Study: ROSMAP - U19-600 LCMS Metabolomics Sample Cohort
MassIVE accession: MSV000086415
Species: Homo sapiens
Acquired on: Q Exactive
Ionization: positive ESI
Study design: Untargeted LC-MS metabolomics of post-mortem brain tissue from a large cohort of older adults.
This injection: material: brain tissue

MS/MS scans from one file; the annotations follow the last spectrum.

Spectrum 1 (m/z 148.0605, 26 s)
strong (>30%): 84.0450 [C4H6NO+ (CH2O2 + H2O lost)] 102.0554 [C4H8NO2+ (CH2O2 lost)]
medium (5-30%): 130.0500 [C5H8NO3+ (H2O lost)] 148.0605 [C5H10NO4+ precursor]
weak (<5%): 56.0503 [C3H6N+ (C2H4O4 lost)] 85.0290 [C4H5O2+ (CH5NO2 lost)] 85.0483
Spectrum 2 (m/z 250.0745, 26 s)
strong (>30%): 111.0444 [C6H7O2+ (C3H9NO3S lost)] 122.0273 [C3H8NO2S+ (C6H8O3 lost)] 129.0548 [C6H9O3+ (C3H7NO2S lost)] 161.0268 [C6H9O3S+ (C3H7NO2 lost)]
medium (5-30%): 57.0343 [C3H5O+ (C6H11NO4S lost)] 76.0222 [C2H6NS+ (C7H10O5 lost)] 83.0498 [C5H7O+ (C4H9NO4S lost)] 100.0220 [C4H6NS+ (C5H10O5 lost)] 105.0008 [C3H5O2S+ (C6H11NO3 lost)] 112.0477 115.0215 [C5H7OS+ (C4H9NO4 lost)] 132.0116 [C4H6NO2S+ (C5H10O3 lost)] 133.0319 [C5H9O2S+ (C4H7NO3 lost)] 144.0656 [C6H10NO3+ (C3H6O2S lost)] 146.0271 [C5H8NO2S+ (C4H8O3 lost)] 148.0760 [C9H10NO+ (H6O4S lost)] 162.0304 186.0583 [C8H12NO2S+ (CH2O2 + H2O lost)] 232.0637 [C9H14NO4S+ (H2O lost)] 250.0743 [C9H16NO5S+ precursor]
weak (<5%): 70.0659 [C4H8N+ (C5H8O5S lost)] 86.0065 101.0601 [C5H9O2+ (C4H7NO3S lost)] 123.0307 124.0231 137.0456 194.0815 214.0533 [C9H12NO3S+ (2 H2O lost)]
Spectrum 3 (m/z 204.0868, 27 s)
strong (>30%): 144.0656 [C6H10NO3+ (C2H4O2 lost)] 158.1177
medium (5-30%): 55.9352 60.0452 [C2H6NO+ (C6H8O4 lost)] 69.0707 [C5H9+ (C3H5NO5 lost)] 84.0450 [C4H6NO+ (C4H8O4 lost)] 85.0290 [C4H5O2+ (C4H9NO3 lost)] 86.0971 [C5H12N+ (C3H2O5 lost)] 88.0399 [C3H6NO2+ (C5H8O3 lost)] 90.0556 [C3H8NO2+ (C5H6O3 lost)] 98.0605 [C5H8NO+ (C3H6O4 lost)] 109.0652 [C7H9O+ (CH5NO4 lost)] 116.0709 [C5H10NO2+ (C3H4O3 lost)] 128.9511 130.0500 [C5H8NO3+ (C3H6O2 lost)] 135.9456 138.0553 [C7H8NO2+ (CH6O3 lost)] 140.0707 [C7H10NO2+ (CH2O2 + H2O lost)] 140.1071 142.0325 145.0690 146.9615 146.9820 162.0763 [C6H12NO4+ (C2H2O lost)] 163.9403 169.0860 176.9722 186.1124
Spectrum 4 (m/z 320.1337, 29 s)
strong (>30%): 85.0290 [C4H5O2+] 109.0288 [C6H5O2+] 141.0547 [C7H9O3+ (C6H13NO5 lost)]
medium (5-30%): 70.0659 84.0450 86.0971 91.8875 97.0290 [C5H5O2+] 99.0446 [C5H7O2+] 102.0554 127.0392 [C6H7O3+ (C7H15NO5 lost)] 130.0501 142.0581 144.0657 145.0496 [C6H9O4+ (C7H13NO4 lost)] 147.1129 148.0605 173.1290 181.0862 [C10H13O3+ (C3H9NO5 lost)] 188.0544 194.0448 201.1231 212.0555 240.0504 [C10H10NO6+ (C3H12O2 lost)] 258.0605 [C10H12NO7+ (C3H10O lost)]
weak (<5%): 72.0814 129.1024 130.0864
Spectrum 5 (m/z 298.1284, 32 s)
strong (>30%): 120.0810 [C8H10N+ (C6H10O6 lost)] 234.1125 [C13H16NO3+ (CH2O2 + H2O lost)] 262.1074 [C14H16NO4+ (2 H2O lost)] 280.1179 [C14H18NO5+ (H2O lost)]
medium (5-30%): 87.0320 91.0547 [C7H7+] 130.0653 [C9H8N+ (C5H12O6 lost)] 131.0578 132.0809 [C9H10N+ (C5H10O6 lost)] 144.0808 [C10H10N+ (C4H10O6 lost)] 156.0809 [C11H10N+ (C3H10O6 lost)] 162.0914 [C10H12NO+ (C4H8O5 lost)] 166.0863 [C9H12NO2+ (C5H8O4 lost)] 178.0862 [C10H12NO2+ (C4H8O4 lost)] 198.0914 [C13H12NO+ (CH8O5 lost)] 216.1019 [C13H14NO2+ (CH6O4 lost)] 235.1160 244.0968 [C14H14NO3+ (3 H2O lost)] 252.1231 [C13H18NO4+ (CH2O2 lost)] 263.1106 281.1214
weak (<5%): 85.0290 [C4H5O2+] 108.0448 121.0844 131.0500 [C9H7O+ (C5H13NO5 lost)] 134.0963 137.0457 174.0916 [C11H12NO+ (C3H8O5 lost)]
Spectrum 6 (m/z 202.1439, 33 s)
strong (>30%): 88.0399 [C3H6NO2+ (C7H14O lost)] 156.1384 [C9H18NO+ (CH2O2 lost)]
medium (5-30%): 60.0452 [C2H6NO+ (C8H14O2 lost)] 70.0658 [C4H8N+ (C6H12O3 lost)] 72.0815 [C4H10N+ (C6H10O3 lost)] 84.9604 86.0970 [C5H12N+ (C5H8O3 lost)] 89.0432 109.0652 [C7H9O+ (C3H11NO2 lost)] 125.0599 [C7H9O2+ (C3H11NO lost)] 128.9512 132.9700 138.0553 140.0707 [C7H10NO2+ (C3H10O lost)] 144.0657 [C6H10NO3+ (C4H10 lost)] 144.1020 [C7H14NO2+ (C3H6O lost)] 150.9802 157.1422 169.0861 179.9908 202.1441 [C10H20NO3+ precursor]
weak (<5%): 84.0450 [C4H6NO+ (C6H14O2 lost)] 97.0652 [C6H9O+ (C4H11NO2 lost)] 111.0443 [C6H7O2+ (C4H13NO lost)] 128.1436 [C8H18N+ (C2H2O3 lost)] 149.0598 158.0815 [C7H12NO3+ (C3H8 lost)] 167.0708
Spectrum 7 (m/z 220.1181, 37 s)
strong (>30%): 90.0555 [C3H8NO2+ (C6H10O3 lost)] 202.1074 [C9H16NO4+ (H2O lost)] 220.1180 [C9H18NO5+ precursor]
medium (5-30%): 72.0451 [C3H6NO+ (C6H12O4 lost)] 85.0654 [C5H9O+ (C4H9NO4 lost)] 98.0241 [C4H4NO2+ (C5H14O3 lost)] 103.0758 [C5H11O2+ (piece *C(O)C(C)(C)CO)] 116.0345 [C4H6NO3+ (piece *C(=O)NCCC(=O)O)] 124.0759 [C7H10NO+ (C2H8O4 lost)] 142.0863 [C7H12NO2+ (C2H6O3 lost)] 184.0969 [C9H14NO3+ (2 H2O lost)]
weak (<5%): 57.0707 [C4H9+ (C5H9NO5 lost)] 59.0499 [C3H7O+ (C6H11NO4 lost)] 67.0550 [C5H7+ (C4H11NO5 lost)] 69.0706 [C5H9+ (C4H9NO5 lost)] 70.0294 [C3H4NO+ (C6H14O4 lost)] 73.0291 [C3H5O2+ (C6H13NO3 lost)] 86.0970 [C5H12N+ (C4H6O5 lost)] 91.0589 95.0496 [C6H7O+ (C3H11NO4 lost)] 166.0864 [C9H12NO2+ (3 H2O lost)] 174.1125 [C8H16NO3+ (CH2O2 lost)] 185.1003 203.1108
Spectrum 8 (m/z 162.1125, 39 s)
strong (>30%): 127.0756 [C7H11O2+ (H2O + NH3 lost)] 139.9822
medium (5-30%): 81.0705 [C6H9+ (CH7NO3 lost)] 84.9603 85.0289 [C4H5O2+ (C3H11NO lost)] 99.0810 [C6H11O+ (CH5NO2 lost)] 116.9665 117.0550 [C5H9O3+ (C2H7N lost)] 120.9662 128.0789 162.1124 [C7H16NO3+ precursor]
weak (<5%): 55.9352 57.0342 69.0342 71.0499 79.0550 80.9457 90.9482 99.0446 102.9708 105.0340 109.0650 116.9625 117.9800 119.9754 138.9860 140.0297 145.0860
Spectrum 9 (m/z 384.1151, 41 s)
strong (>30%): 252.0727
medium (5-30%): 136.0618 [C5H6N5+ protonated adenine] 162.0774 234.0620 253.0765 384.1147 [C14H18N5O8+ precursor]
weak (<5%): 188.0564 192.0516 206.0675 [C8H8N5O2+ (C6H10O6 lost)]
Spectrum 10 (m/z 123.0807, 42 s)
strong (>30%): 79.0185 [C5H3O+ (C3H8 lost)] 88.0237 95.0861 [C7H11+ (CO lost)] 123.0807 [C8H11O+ precursor]
medium (5-30%): 55.9352 56.9656 67.0549 [C5H7+ (C3H4O lost)] 70.0132 79.0548 [C6H7+ (C2H4O lost)] 80.0501 81.0150 81.0704 [C6H9+ (C2H2O lost)] 82.0144 83.0611 95.0496 [C6H7O+ (C2H4 lost)] 96.0449 97.0083 100.0246 105.0702 [C8H9+ (H2O lost)] 112.0395
weak (<5%): 60.0601 64.9278 89.0605 96.0812 118.0353
Spectrum 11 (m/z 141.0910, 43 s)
strong (>30%): 97.0652 [C6H9O+ (C2H4O lost)] 113.9640
medium (5-30%): 55.0186 [C3H3O+ (C5H10O lost)] 56.9430 72.9378 90.9482 98.0686 131.9743
weak (<5%): 81.0705 95.0860 114.1154 120.0238 141.0910 [C8H13O2+ precursor]
Spectrum 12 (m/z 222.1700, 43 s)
strong (>30%): 141.0910 [C8H13O2+ (C2H11NO2 lost)]
medium (5-30%): 88.0221 97.0653 [C6H9O+ (C4H15NO3 lost)] 113.9640 134.0272 137.9641 141.9589 142.0942 155.9747 156.9826 158.0966 159.1017 [C8H15O3+ (C2H9NO lost)] 159.9457 159.9693 172.9525 176.1071 177.1116 177.9563 200.9724
weak (<5%): 58.0659 123.0807 154.9418 160.1046 165.0546 174.9927 182.9620
Spectrum 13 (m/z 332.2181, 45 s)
strong (>30%): 72.0815 [C4H10N+] 86.0970 [C5H12N+] 185.1650 [C10H21N2O+ (C5H9NO4 lost)]
medium (5-30%): 87.1004 136.0620 137.0598 [C8H9O2+ (C7H21N3O3 lost)] 149.0598 [C9H9O2+ (C6H21N3O3 lost)] 213.1598 [C11H21N2O2+ (C4H9NO3 lost)] 268.8905 308.8997
weak (<5%): 60.0452 85.0290 85.0907 89.9450 97.0291 125.0710 132.1021 157.0608 175.0718 186.1687 194.1098 212.9935 219.1337 314.2074
Spectrum 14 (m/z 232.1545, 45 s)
strong (>30%): 85.0290 [C4H5O2+ (C7H17NO2 lost)] 232.1544 [C11H22NO4+ precursor]
medium (5-30%): 60.0816 [C3H10N+ (C8H12O4 lost)] 70.0659 [C4H8N+ (C7H14O4 lost)] 86.0322 95.0610 95.0863 [C7H11+ (C4H11NO4 lost)] 96.0812 [C6H10N+ (C5H12O4 lost)] 97.0654 [C6H9O+ (C5H13NO3 lost)] 108.0810 [C7H10N+ (C4H12O4 lost)] 111.0807 [C7H11O+ (C4H11NO3 lost)] 123.0443 [C7H7O2+ (C4H15NO2 lost)] 135.0806 [C9H11O+ (C2H11NO3 lost)] 153.0913 [C9H13O2+ (C2H9NO2 lost)] 170.0636 173.0812 [C8H13O4+ (C3H9N lost)] 181.0862 190.1340 191.9345 193.8607 196.1339 [C11H18NO2+ (2 H2O lost)] 199.0968 202.2369 205.9747 211.9448 214.1439 [C11H20NO3+ (H2O lost)]
Spectrum 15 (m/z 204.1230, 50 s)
strong (>30%): 81.0705 [C6H9+ (C3H9NO4 lost)] 109.0651 [C7H9O+ (C2H9NO3 lost)] 128.9510 141.0910 [C8H13O2+ (CH5NO2 lost)] 163.9404 169.0859 [C9H13O3+ (H2O + NH3 lost)] 187.0965 [C9H15O4+ (NH3 lost)]
medium (5-30%): 55.9352 60.0452 88.9690 90.9482 95.0862 [C7H11+ (C2H7NO4 lost)] 99.0808 [C6H11O+ (C3H7NO3 lost)] 100.0221 105.9352 123.0808 [C8H11O+ (CH7NO3 lost)] 127.0755 [C7H11O2+ (C2H7NO2 lost)] 132.0116 135.9454 142.0320 142.0944 146.0271 146.9613 146.9818 151.0754 [C9H11O2+ (2 H2O + NH3 lost)] 170.0897 176.9721 181.9507
Spectrum 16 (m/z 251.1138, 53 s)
strong (>30%): 97.0652 [C6H9O+ (C5H6N4O2 lost)] 137.0459 [C5H5N4O+ (C6H10O2 lost)] 251.1139 [C11H15N4O3+ precursor]
medium (5-30%): 69.0708 [C5H9+ (C6H6N4O3 lost)] 73.0656 [C4H9O+ (C7H6N4O2 lost)] 103.0397 [C4H7O3+ (C7H8N4 lost)] 120.0809 [C8H10N+ (C3H5N3O3 lost)] 138.0491 166.0867 [C9H12NO2+ (C2H3N3O lost)] 187.9174 201.9609 205.9271 211.9409 229.9284 233.1039 [C11H13N4O2+ (H2O lost)]
weak (<5%): 60.0453 [C2H6NO+ (C9H9N3O2 lost)] 74.0925
Spectrum 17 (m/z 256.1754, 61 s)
strong (>30%): 89.0603 [C4H9O2+ (C6H17NO4 lost)] 133.0860 [C6H13O3+ (C4H13NO3 lost)] 239.1489
medium (5-30%): 177.1122 [C8H17O4+ (C2H9NO2 lost)] 240.1522
weak (<5%): 90.0636 134.0893 151.0965 195.1228
Spectrum 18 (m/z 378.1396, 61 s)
strong (>30%): 140.0468 [C7H8O3+•] 155.0703 [C8H11O3+] 199.0601 [C9H11O5+ (C6H13NO5 lost)]
medium (5-30%): 85.0290 [C4H5O2+] 95.0497 [C6H7O+] 123.0441 [C7H7O2+] 156.0737 180.0867 [C6H14NO5+ (C9H10O5 lost)] 181.0497 [C9H9O4+ (C6H15NO6 lost)] 200.0634
weak (<5%): 97.0289 127.0393 [C6H7O3+] 141.0501
Spectrum 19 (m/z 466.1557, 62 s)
strong (>30%): 69.0342 [C4H5O+] 87.0447 [C4H7O2+] 97.0289 [C5H5O2+] 115.0394 [C5H7O3+] 133.0496 [C5H9O4+] 155.0339 [C7H7O4+]
medium (5-30%): 67.9794 85.0291 [C4H5O2+] 91.8876 92.0351 123.0753 137.0235 [C7H5O3+] 150.0762 [C5H12NO4+] 164.9214 188.0705 [C11H10NO2+] 260.2096 329.3663 340.8757
Spectrum 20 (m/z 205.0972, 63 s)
strong (>30%): 146.0600 [C9H8NO+ (C2H5NO lost)] 188.0706 [C11H10NO2+ (NH3 lost)]
medium (5-30%): 118.0654 [C8H8N+ (C3H5NO2 lost)] 144.0808 [C10H10N+ (CH3NO2 lost)] 147.0633 159.0916 [C10H11N2+ (CH2O2 lost)] 189.0739
weak (<5%): 132.0809 [C9H10N+ (C2H3NO2 lost)] 170.0600 [C11H8NO+ (H2O + NH3 lost)]

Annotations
1 (148.0605): [M+H]+ of glutamic acid (C5H9NO4); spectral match. OC(=O)CCC(N)C(=O)O
2 (250.0745): Ion C9H16NO5S+, likely [M+H]+ of C9H15NO5S; structure open. Confidence 0.96.
Possible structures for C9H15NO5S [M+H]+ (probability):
CCC(=O)CC(SCC(N)C(=O)O)C(=O)O (in silico), p=0.12
not listed, p=0.88
3 (204.0868): Ion C8H14NO5+, likely [M+H]+ of C8H13NO5; structure open.
Possible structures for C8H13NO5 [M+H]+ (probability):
N2-Acetyl-aminoadipate, CC(=O)NC(CCCC(=O)O)C(=O)O, p=0.32
not listed, p=0.68
4 (320.1337): Composition C13H22NO8+; not identified further. Confidence 1.00.
5 (298.1284): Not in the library, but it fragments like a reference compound (O=CC(NC(Cc1ccccc1)C(=O)O)C(O)C(O)C(O)CO) offset by -30.0106 = -CH2O. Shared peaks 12, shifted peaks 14. Likely C14H19NO6, observed as [M+H]+. The link is tentative.
6 (202.1439): Ion C10H20NO3+, likely [M+H]+ of C10H19NO3; structure open. Class: Carboxylic acids and derivatives.
Possible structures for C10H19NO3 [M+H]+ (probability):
CC(=O)CCNC(CC(C)C)C(=O)O (in silico), p=0.17
not listed, p=0.83
7 (220.1181): C9H17NO5, seen as [M+H]+. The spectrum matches pantothenic acid, CC(C)(CO)C(O)C(=O)NCCC(=O)O (MSI level 2).
8 (162.1125): Ion C7H16NO3+, likely [M+NH4]+ of C7H12O3; structure open.
Possible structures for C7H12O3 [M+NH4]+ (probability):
3-Butyrl propionic acid, CCCC(=O)CCC(=O)O, p=0.14
not listed, p=0.86
9 (384.1151): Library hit: S-N6-succinyladenosine; C14H17N5O8; [M+H]+; O=C(O)CC(Nc1ncnc2c1ncn2C1OC(CO)C(O)C1O)C(=O)O.
10 (123.0807): Ion C8H11O+, likely [M+H]+ of C8H10O; structure open.
11 (141.0910): Composition C8H13O2+; not identified further.
Possible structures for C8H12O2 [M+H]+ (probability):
ethenyl hex-2-enoate, C=COC(=O)C=CCCC, p=0.23
6-ethenoxyhex-1-en-3-one, C=COCCCC(=O)C=C, p=0.07
CCCC=CC(=O)CC=O (in silico), p=0.05
5-oxooct-6-enal, CC=CC(=O)CCCC=O, p=0.04
ethenyl 4-methylpent-2-enoate, C=COC(=O)C=CC(C)C, p=0.04
not listed, p=0.57
12 (222.1700): Ion C10H24NO4+, likely [M+NH4]+ of C10H20O4; structure open. Confidence 0.98.
13 (332.2181): Ion C15H30N3O5+, likely [M+H]+ of C15H29N3O5; structure open.
Possible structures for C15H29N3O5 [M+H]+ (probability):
Leu-Val-Thr, CC(C)CC(N)C(=O)NC(C(=O)NC(C(=O)O)C(C)O)C(C)C, p=0.08
Ile-Val-Thr, CCC(C)C(N)C(=O)NC(C(=O)NC(C(=O)O)C(C)O)C(C)C, p=0.03
not listed, p=0.89
14 (232.1545): Level 3: CAR 4:0 | C11H21NO4 | [M+H]+.
15 (204.1230): Ion C9H18NO4+, likely [M+NH4]+ of C9H14O4; structure open. Confidence 0.96.
Possible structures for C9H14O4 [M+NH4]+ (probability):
1,1-Cyclopentanediacetic acid, O=C(O)CC1(CC(=O)O)CCCC1, p=0.16
3-(2,2-dimethyl-5-oxooxolan-3-yl)propanoic acid, CC1(C)OC(=O)CC1CCC(=O)O, p=0.04
not listed, p=0.80
16 (251.1138): Ion C11H15N4O3+, likely [M+H]+ of C11H14N4O3; structure open. Confidence 0.92.
Possible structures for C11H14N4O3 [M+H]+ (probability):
O=C(O)CCCCCn1cnc2c(=O)[nH]cnc21 (in silico), p=0.18
Aristeromycin M, CC1CC(n2cnc3c(=O)[nH]cnc32)C(O)C1O, p=0.06
not listed, p=0.76
17 (256.1754): Formula C10H22O6, ion [M+NH4]+. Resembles pentaethylene glycol (OCCOCCOCCOCCOCCO) but not peak for peak; possibly an isomer.
18 (378.1396): [M+NH4]+ of C15H20O10: Glucosyringic acid, COc1cc(C(=O)O)cc(OC)c1OC1OC(CO)C(O)C(O)C1O, or an isomer much like it. Class: Tannins.
Possible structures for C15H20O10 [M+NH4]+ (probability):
Glucosyringic acid, COc1cc(C(=O)O)cc(OC)c1OC1OC(CO)C(O)C(O)C1O, p=0.40
Benzoic acid + 1O, 2MeO, O-Hex, COc1cc(C(=O)OC2OC(CO)C(O)C(O)C2O)cc(OC)c1O, p=0.12
not listed, p=0.48
19 (466.1557): Composition C18H28NO13+; not identified further. Confidence 1.00.
20 (205.0972): Tryptophan, C11H12N2O2, [M+H]+, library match (level 2). SMILES NC(Cc1c[nH]c2ccccc12)C(=O)O The spectrum does not separate it from O=C(O)CNCc1c[nH]c2ccccc12.
